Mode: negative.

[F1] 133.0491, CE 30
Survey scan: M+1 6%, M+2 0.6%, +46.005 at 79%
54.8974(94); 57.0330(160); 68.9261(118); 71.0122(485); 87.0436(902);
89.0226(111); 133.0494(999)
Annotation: The ion is C5H9O4-. Estimated probability 0.91. RT 486 s.
Assigned peaks: 57.0330 C3H5O- loss of C2H4O3; 71.0122 C3H3O2- loss of C2H6O2; 87.0436 C4H7O2- loss of CH2O2; 89.0226 C3H5O3- loss of C2H4O; 133.0494 C5H9O4- precursor

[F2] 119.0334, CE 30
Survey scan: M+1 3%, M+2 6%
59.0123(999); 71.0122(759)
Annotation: The ion is C4H7O4-. Estimated probability 0.92. RT 480 s.
Assigned peaks: 59.0123 C2H3O2- loss of C2H4O2; 71.0122 C3H3O2- loss of CH4O2

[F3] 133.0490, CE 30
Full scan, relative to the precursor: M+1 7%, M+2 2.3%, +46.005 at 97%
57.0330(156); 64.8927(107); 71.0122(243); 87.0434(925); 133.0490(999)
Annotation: The ion is C5H9O4-. Estimated probability 0.92. RT 483 s.
Assigned peaks: 57.0330 C3H5O- loss of C2H4O3; 71.0122 C3H3O2- loss of C2H6O2; 87.0434 C4H7O2- loss of CH2O2; 133.0490 C5H9O4- precursor

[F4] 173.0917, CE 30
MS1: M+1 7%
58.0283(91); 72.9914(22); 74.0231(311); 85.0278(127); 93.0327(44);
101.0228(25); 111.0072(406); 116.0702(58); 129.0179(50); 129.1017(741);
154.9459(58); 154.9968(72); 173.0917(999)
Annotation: Likely formula C7H14N2O3 ([M-H]-, ion C7H13N2O3-). Class: Carboxylic acids and derivatives. Estimated probability 0.90. RT 486 s.
Assigned peaks: 58.0283 C2H4NO-; 74.0231 C2H4NO2- loss of C5H9NO; 85.0278 C4H5O2- loss of C3H8N2O; 93.0327 C6H5O- loss of CH8N2O2; 116.0702 C5H10NO2- loss of C2H3NO; 129.1017 C6H13N2O- loss of CO2; 173.0917 C7H13N2O3- precursor

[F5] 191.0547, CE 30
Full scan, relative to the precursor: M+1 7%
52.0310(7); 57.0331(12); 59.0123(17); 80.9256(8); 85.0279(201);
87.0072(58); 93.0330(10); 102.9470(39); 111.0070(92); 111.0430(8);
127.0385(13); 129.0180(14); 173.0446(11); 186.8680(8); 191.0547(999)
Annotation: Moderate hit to Quinic acid, O=C(O)C1(O)CC(O)C(O)C(O)C1; C7H12O6 as [M-H]-. The formula is firmer than the structure. (Organic oxygen compounds / Organooxygen compounds). RT 487 s.
Assigned peaks: 59.0123 C2H3O2-; 85.0279 C4H5O2-; 87.0072 C3H3O3-; 93.0330 C6H5O- loss of CH6O5; 111.0430 C6H7O2- loss of CH4O4; 127.0385 C6H7O3- loss of CH2O2 + H2O; 173.0446 C7H9O5- loss of H2O; 191.0547 C7H11O6- precursor

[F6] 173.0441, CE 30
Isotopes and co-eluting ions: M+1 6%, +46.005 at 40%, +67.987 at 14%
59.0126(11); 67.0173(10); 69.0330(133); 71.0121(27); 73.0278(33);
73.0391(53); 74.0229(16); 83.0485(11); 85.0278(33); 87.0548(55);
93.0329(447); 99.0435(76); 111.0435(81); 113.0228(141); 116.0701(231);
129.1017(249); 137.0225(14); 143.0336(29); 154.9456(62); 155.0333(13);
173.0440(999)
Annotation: The ion is C7H9O5-. Estimated probability 0.92. RT 482 s.
Assigned peaks: 69.0330 C4H5O-; 71.0121 C3H3O2-; 73.0278 C3H5O2-; 85.0278 C4H5O2- loss of C3H4O3; 93.0329 C6H5O- loss of CH4O4; 99.0435 C5H7O2- loss of C2H2O3; 111.0435 C6H7O2- loss of CH2O3; 113.0228 C5H5O3- loss of C2H4O2; 143.0336 C6H7O4- loss of CH2O; 173.0440 C7H9O5- precursor

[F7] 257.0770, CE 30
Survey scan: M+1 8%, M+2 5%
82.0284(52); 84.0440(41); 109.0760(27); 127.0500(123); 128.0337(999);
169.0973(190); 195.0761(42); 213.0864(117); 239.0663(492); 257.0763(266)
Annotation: The ion is C10H13N2O6-. Class: Carboxylic acids and derivatives. Estimated probability 1.00. RT 481 s.
Assigned peaks: 82.0284 C4H4NO-; 84.0440 C4H6NO-; 127.0500 C5H7N2O2-; 128.0337 C5H6NO3-; 169.0973 C8H13N2O2- loss of C2O4; 195.0761 C9H11N2O3- loss of CH2O3; 213.0864 C9H13N2O4- loss of CO2; 239.0663 C10H11N2O5- loss of H2O; 257.0763 C10H13N2O6- precursor

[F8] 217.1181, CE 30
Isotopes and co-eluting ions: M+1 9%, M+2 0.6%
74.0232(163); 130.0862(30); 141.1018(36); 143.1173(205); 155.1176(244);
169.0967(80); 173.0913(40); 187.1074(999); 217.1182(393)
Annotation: Likely formula C9H18N2O4 ([M-H]-, ion C9H17N2O4-). Class: Carboxylic acids and derivatives. Estimated probability 1.00. RT 487 s.
Possible structures for C9H18N2O4 [M-H]- (probability): Leu-Ser, CC(C)CC(N)C(=O)NC(CO)C(=O)O, p=0.16; isoleucylserine, CCC(C)C(N)C(=O)NC(CO)C(=O)O, p=0.11; not listed, p=0.73
Assigned peaks: 74.0232 C2H4NO2-; 143.1173 C7H15N2O- loss of C2H2O3; 155.1176 C8H15N2O- loss of CH2O3; 169.0967 C8H13N2O2- loss of CH4O2; 173.0913 C7H13N2O3- loss of C2H4O; 187.1074 C8H15N2O3- loss of CH2O; 217.1182 C9H17N2O4- precursor

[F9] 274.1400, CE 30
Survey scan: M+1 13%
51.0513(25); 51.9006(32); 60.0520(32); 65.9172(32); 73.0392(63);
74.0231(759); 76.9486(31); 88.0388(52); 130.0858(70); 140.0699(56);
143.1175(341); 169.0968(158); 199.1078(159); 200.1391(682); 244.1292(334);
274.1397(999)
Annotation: The ion is C11H20N3O5-. Class: Carboxylic acids and derivatives. Estimated probability 1.00. RT 485 s.
Assigned peaks: 73.0392 C2H5N2O-; 74.0231 C2H4NO2-; 88.0388 C3H6NO2-; 130.0858 C6H12NO2-; 140.0699 C7H10NO2-; 143.1175 C7H15N2O-; 169.0968 C8H13N2O2-; 199.1078 C9H15N2O3- loss of C2H5NO2; 200.1391 C9H18N3O2- loss of C2H2O3; 244.1292 C10H18N3O4- loss of CH2O; 274.1397 C11H20N3O5- precursor

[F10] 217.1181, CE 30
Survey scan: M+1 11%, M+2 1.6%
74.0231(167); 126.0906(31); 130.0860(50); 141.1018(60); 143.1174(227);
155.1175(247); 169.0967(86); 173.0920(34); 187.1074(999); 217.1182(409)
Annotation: Likely formula C9H18N2O4 ([M-H]-, ion C9H17N2O4-). Class: Carboxylic acids and derivatives. Estimated probability 1.00. RT 480 s.
Possible structures for C9H18N2O4 [M-H]- (probability): Leu-Ser, CC(C)CC(N)C(=O)NC(CO)C(=O)O, p=0.16; isoleucylserine, CCC(C)C(N)C(=O)NC(CO)C(=O)O, p=0.11; not listed, p=0.73
Assigned peaks: 74.0231 C2H4NO2-; 130.0860 C6H12NO2- loss of C3H5NO2; 141.1018 C7H13N2O- loss of C2H4O3; 143.1174 C7H15N2O- loss of C2H2O3; 155.1175 C8H15N2O- loss of CH2O3; 169.0967 C8H13N2O2- loss of CH4O2; 187.1074 C8H15N2O3- loss of CH2O; 217.1182 C9H17N2O4- precursor

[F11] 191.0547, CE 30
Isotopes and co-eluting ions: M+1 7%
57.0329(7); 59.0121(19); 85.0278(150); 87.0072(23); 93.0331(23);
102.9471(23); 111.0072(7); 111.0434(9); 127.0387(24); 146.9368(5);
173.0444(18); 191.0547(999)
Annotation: Neutral formula C7H12O6 ([M-H]-); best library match Quinic acid, SMILES O=C(O)C1(O)CC(O)C(O)C(O)C1. Belongs to Organic oxygen compounds > Organooxygen compounds. RT 484 s.
Assigned peaks: 59.0121 C2H3O2- acetate or sugar cross-ring ion; 85.0278 C4H5O2-; 87.0072 C3H3O3-; 93.0331 C6H5O- loss of CH6O5; 111.0434 C6H7O2- loss of CH4O4; 127.0387 C6H7O3- loss of CH2O2 + H2O; 173.0444 C7H9O5- loss of H2O; 191.0547 C7H11O6- precursor

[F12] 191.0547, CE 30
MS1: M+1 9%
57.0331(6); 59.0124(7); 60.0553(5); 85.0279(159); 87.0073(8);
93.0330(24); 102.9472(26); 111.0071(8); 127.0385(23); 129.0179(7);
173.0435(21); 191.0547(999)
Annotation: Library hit: Quinic acid; C7H12O6; [M-H]-; OC1CC(O)(C(=O)O)CC(O)C1O. Stereochemistry is not determined. (Organic oxygen compounds > Organooxygen compounds). RT 481 s.
Assigned peaks: 85.0279 C4H5O2-; 87.0073 C3H3O3-; 93.0330 C6H5O- loss of CH6O5; 127.0385 C6H7O3- loss of CH2O2 + H2O; 173.0435 C7H9O5- loss of H2O; 191.0547 C7H11O6- precursor

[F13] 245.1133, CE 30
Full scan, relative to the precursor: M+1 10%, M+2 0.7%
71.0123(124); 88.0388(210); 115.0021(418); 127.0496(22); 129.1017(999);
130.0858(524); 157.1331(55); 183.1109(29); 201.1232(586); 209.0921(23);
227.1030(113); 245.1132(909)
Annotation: The ion is C10H17N2O5-. Class: Carboxylic acids and derivatives. Estimated probability 1.00. RT 482 s.
Assigned peaks: 71.0123 C3H3O2-; 88.0388 C3H6NO2-; 115.0021 C4H3O4-; 129.1017 C6H13N2O-; 130.0858 C6H12NO2-; 157.1331 C8H17N2O- loss of C2O4; 201.1232 C9H17N2O3- loss of CO2; 227.1030 C10H15N2O4- loss of H2O; 245.1132 C10H17N2O5- precursor

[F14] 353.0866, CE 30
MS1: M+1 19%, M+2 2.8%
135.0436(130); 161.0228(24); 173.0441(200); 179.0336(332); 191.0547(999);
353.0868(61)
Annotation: Level 2: Chlorogenic Acid | C16H18O9 | [M-H]- | c1(C=CC(=O)OC2CC(O)(C(=O)O)CC(O)C2O)ccc(O)c(O)c1 The spectrum does not separate it from Cryptochlorogenic acid (O=C(C=Cc1ccc(O)c(O)c1)OC1C(O)CC(O)(C(=O)O)CC1O). Belongs to Organic oxygen compounds / Organooxygen compounds. RT 481 s.
Assigned peaks: 135.0436 C8H7O2-; 161.0228 C9H5O3-; 173.0441 C7H9O5-; 179.0336 C9H7O4-; 191.0547 C7H11O6-; 353.0868 C16H17O9- precursor

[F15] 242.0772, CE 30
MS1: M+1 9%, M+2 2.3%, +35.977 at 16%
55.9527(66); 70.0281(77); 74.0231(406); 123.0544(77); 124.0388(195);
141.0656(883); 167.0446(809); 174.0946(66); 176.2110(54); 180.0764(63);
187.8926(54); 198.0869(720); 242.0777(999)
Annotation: Likely formula C9H13N3O5 ([M-H]-, ion C9H12N3O5-). Estimated probability 0.99. RT 484 s.
Possible structures for C9H13N3O5 [M-H]- (probability): O=C(O)CNC(=O)CNC(=O)C1CCC(=O)N1 (in silico), p=0.17; not listed, p=0.83
Assigned peaks: 70.0281 C3H4NO-; 74.0231 C2H4NO2-; 123.0544 C6H7N2O-; 124.0388 C6H6NO2-; 141.0656 C6H9N2O2-; 167.0446 C7H7N2O3- loss of C2H5NO2; 180.0764 C8H10N3O2- loss of CH2O3; 198.0869 C8H12N3O3- loss of CO2; 242.0777 C9H12N3O5- precursor

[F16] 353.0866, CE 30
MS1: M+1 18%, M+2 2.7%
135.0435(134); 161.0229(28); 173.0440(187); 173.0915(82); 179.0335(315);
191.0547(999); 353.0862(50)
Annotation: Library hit: Chlorogenic Acid; C16H18O9; [M-H]-; O=C(C=Cc1ccc(O)c(O)c1)OC1CC(O)(C(=O)O)CC(O)C1O. Ambiguous: Cryptochlorogenic acid (O=C(C=Cc1ccc(O)c(O)c1)OC1C(O)CC(O)(C(=O)O)CC1O) fits too. (Organooxygen compounds). RT 484 s.
Assigned peaks: 135.0435 C8H7O2-; 161.0229 C9H5O3-; 173.0440 C7H9O5-; 179.0335 C9H7O4-; 191.0547 C7H11O6-; 353.0862 C16H17O9- precursor

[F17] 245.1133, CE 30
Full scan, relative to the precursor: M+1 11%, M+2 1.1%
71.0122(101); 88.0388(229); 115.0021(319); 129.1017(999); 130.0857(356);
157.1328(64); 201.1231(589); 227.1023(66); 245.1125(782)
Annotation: The ion is C10H17N2O5-. Class: Carboxylic acids and derivatives. Estimated probability 1.00. RT 486 s.
Assigned peaks: 71.0122 C3H3O2-; 88.0388 C3H6NO2-; 115.0021 C4H3O4-; 129.1017 C6H13N2O-; 130.0857 C6H12NO2-; 157.1328 C8H17N2O- loss of C2O4; 201.1231 C9H17N2O3- loss of CO2; 227.1023 C10H15N2O4- loss of H2O; 245.1125 C10H17N2O5- precursor

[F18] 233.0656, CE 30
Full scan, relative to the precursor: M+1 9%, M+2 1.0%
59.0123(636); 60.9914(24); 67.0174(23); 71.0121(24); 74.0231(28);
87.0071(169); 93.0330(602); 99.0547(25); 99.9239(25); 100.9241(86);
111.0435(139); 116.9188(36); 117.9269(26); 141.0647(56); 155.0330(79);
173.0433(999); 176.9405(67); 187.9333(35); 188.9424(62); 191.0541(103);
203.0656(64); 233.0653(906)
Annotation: The ion is C9H13O7-. Class: Organooxygen compounds. Estimated probability 1.00. RT 483 s.
Assigned peaks: 59.0123 C2H3O2-; 87.0071 C3H3O3-; 93.0330 C6H5O-; 111.0435 C6H7O2-; 155.0330 C7H7O4- loss of C2H6O3; 173.0433 C7H9O5- loss of C2H4O2; 191.0541 C7H11O6- loss of C2H2O; 233.0653 C9H13O7- precursor

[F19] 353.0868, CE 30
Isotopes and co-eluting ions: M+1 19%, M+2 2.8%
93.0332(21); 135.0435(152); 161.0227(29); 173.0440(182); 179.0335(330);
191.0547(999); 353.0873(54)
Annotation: Chlorogenic Acid, C16H18O9, [M-H]-, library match (level 2). SMILES O=C(C=Cc1ccc(O)c(O)c1)OC1CC(O)(C(=O)O)CC(O)C1O. (Organooxygen compounds). RT 488 s.
Assigned peaks: 135.0435 C8H7O2- from *C=Cc1ccc(O)c(O)c1; 161.0227 C9H5O3- from *C(=O)C=Cc1ccc(O)c(O)c1; 173.0440 C7H9O5- from *C1CC(O)(C(=O)O)CC(O)C1O; 179.0335 C9H7O4- caffeate; 191.0547 C7H11O6- quinate; 353.0873 C16H17O9- precursor

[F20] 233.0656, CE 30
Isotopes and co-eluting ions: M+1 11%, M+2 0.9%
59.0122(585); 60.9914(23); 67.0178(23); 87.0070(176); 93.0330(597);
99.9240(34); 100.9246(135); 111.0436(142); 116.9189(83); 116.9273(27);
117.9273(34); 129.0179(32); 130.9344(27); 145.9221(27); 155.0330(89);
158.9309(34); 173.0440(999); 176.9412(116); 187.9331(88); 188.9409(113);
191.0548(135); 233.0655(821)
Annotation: The ion is C9H13O7-. Class: Organooxygen compounds. Estimated probability 1.00. RT 487 s.
Assigned peaks: 59.0122 C2H3O2-; 87.0070 C3H3O3-; 93.0330 C6H5O-; 111.0436 C6H7O2-; 155.0330 C7H7O4- loss of C2H6O3; 173.0440 C7H9O5- loss of C2H4O2; 191.0548 C7H11O6- loss of C2H2O; 233.0655 C9H13O7- precursor

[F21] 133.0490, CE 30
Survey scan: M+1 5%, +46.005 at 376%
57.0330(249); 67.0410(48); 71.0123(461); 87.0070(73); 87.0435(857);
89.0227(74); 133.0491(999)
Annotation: The ion is C5H9O4-. Estimated probability 0.92. RT 479 s.
Assigned peaks: 57.0330 C3H5O- loss of C2H4O3; 71.0123 C3H3O2- loss of C2H6O2; 87.0070 C3H3O3- loss of C2H6O; 87.0435 C4H7O2- loss of CH2O2; 89.0227 C3H5O3- loss of C2H4O; 133.0491 C5H9O4- precursor

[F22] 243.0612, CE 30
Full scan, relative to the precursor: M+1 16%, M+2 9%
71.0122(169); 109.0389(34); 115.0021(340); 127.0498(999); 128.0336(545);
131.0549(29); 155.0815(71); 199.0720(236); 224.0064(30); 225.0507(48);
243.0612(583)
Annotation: The ion is C9H11N2O6-. Class: Peptidomimetics. Estimated probability 0.99. RT 485 s.
Assigned peaks: 71.0122 C3H3O2-; 115.0021 C4H3O4-; 127.0498 C5H7N2O2-; 128.0336 C5H6NO3-; 155.0815 C7H11N2O2- loss of C2O4; 199.0720 C8H11N2O4- loss of CO2; 225.0507 C9H9N2O5- loss of H2O; 243.0612 C9H11N2O6- precursor

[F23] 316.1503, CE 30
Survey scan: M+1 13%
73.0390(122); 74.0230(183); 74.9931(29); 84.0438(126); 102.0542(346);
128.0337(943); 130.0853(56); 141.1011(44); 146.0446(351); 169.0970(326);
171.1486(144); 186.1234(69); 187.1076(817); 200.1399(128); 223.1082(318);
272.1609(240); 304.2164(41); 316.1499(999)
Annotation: Likely formula C13H23N3O6 ([M-H]-, ion C13H22N3O6-). Estimated probability 0.99. RT 483 s.
Assigned peaks: 73.0390 C2H5N2O-; 74.0230 C2H4NO2-; 84.0438 C4H6NO-; 102.0542 C4H8NO2-; 128.0337 C5H6NO3-; 130.0853 C6H12NO2-; 141.1011 C7H13N2O-; 146.0446 C5H8NO4-; 169.0970 C8H13N2O2-; 171.1486 C9H19N2O-; 186.1234 C8H16N3O2-; 187.1076 C8H15N2O3-; 223.1082 C11H15N2O3- loss of C2H7NO3; 272.1609 C12H22N3O4- loss of CO2; 316.1499 C13H22N3O6- precursor

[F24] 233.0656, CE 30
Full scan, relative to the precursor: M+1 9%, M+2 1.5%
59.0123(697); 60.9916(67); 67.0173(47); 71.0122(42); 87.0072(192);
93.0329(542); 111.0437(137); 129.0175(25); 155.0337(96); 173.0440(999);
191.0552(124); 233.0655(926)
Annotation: The ion is C9H13O7-. Class: Organooxygen compounds. Estimated probability 1.00. RT 480 s.
Assigned peaks: 59.0123 C2H3O2-; 60.9916 CHO3-; 67.0173 C4H3O-; 71.0122 C3H3O2-; 87.0072 C3H3O3-; 93.0329 C6H5O-; 111.0437 C6H7O2-; 155.0337 C7H7O4- loss of C2H6O3; 173.0440 C7H9O5- loss of C2H4O2; 191.0552 C7H11O6- loss of C2H2O; 233.0655 C9H13O7- precursor

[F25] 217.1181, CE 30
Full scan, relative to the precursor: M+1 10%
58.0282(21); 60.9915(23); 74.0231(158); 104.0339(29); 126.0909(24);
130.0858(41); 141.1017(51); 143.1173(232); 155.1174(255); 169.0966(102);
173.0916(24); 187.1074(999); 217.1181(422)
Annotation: Likely formula C9H18N2O4 ([M-H]-, ion C9H17N2O4-). Class: Carboxylic acids and derivatives. Estimated probability 1.00. RT 483 s.
Possible structures for C9H18N2O4 [M-H]- (probability): Leu-Ser, CC(C)CC(N)C(=O)NC(CO)C(=O)O, p=0.16; isoleucylserine, CCC(C)C(N)C(=O)NC(CO)C(=O)O, p=0.11; not listed, p=0.73
Assigned peaks: 74.0231 C2H4NO2-; 130.0858 C6H12NO2- loss of C3H5NO2; 141.1017 C7H13N2O- loss of C2H4O3; 143.1173 C7H15N2O- loss of C2H2O3; 155.1174 C8H15N2O- loss of CH2O3; 169.0966 C8H13N2O2- loss of CH4O2; 187.1074 C8H15N2O3- loss of CH2O; 217.1181 C9H17N2O4- precursor

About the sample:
Organism: Homo sapiens
MS platform: Thermo Q Exactive Plus Orbitrap
Run details: material: jejunum lumen supernatant; time: time point 11; method: HILIC, negative mode; factor: Time point 11
Title: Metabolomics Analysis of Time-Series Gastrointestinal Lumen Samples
